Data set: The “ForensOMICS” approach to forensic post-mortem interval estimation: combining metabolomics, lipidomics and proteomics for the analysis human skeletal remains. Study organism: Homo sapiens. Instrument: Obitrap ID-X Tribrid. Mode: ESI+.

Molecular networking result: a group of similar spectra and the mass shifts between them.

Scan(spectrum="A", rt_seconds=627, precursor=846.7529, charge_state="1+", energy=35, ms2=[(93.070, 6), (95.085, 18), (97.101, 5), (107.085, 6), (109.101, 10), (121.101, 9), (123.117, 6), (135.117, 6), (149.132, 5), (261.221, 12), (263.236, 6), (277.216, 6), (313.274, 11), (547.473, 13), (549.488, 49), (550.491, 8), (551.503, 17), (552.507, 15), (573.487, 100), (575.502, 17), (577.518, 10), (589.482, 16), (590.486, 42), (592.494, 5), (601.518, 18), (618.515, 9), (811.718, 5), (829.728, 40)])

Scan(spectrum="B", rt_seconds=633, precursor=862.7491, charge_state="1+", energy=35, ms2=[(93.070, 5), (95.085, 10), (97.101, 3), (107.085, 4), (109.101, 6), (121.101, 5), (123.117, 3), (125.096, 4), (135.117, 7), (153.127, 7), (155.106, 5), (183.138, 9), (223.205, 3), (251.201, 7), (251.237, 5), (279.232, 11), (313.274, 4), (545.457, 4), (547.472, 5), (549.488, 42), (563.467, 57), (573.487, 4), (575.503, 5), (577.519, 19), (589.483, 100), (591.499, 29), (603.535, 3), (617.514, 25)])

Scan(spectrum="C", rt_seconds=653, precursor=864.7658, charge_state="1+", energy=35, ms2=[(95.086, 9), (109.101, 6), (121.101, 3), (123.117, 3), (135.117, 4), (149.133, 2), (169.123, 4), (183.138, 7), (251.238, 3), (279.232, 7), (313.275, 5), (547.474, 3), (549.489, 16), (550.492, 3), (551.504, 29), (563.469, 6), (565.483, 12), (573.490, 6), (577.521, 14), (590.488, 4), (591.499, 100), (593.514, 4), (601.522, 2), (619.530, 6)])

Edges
C vs B: delta m/z 2.017, +H2
C vs A: delta m/z 18.013, +H2O

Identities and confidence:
B: Tentative composition C53H100NO7+.
C: C53H98O7, [M+NH4]+: TG 50:2;O or an isomer (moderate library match). Class: triacylglycerol.
A: triacylglycerol; TG 50:3; C53H96O6; [M+NH4]+.
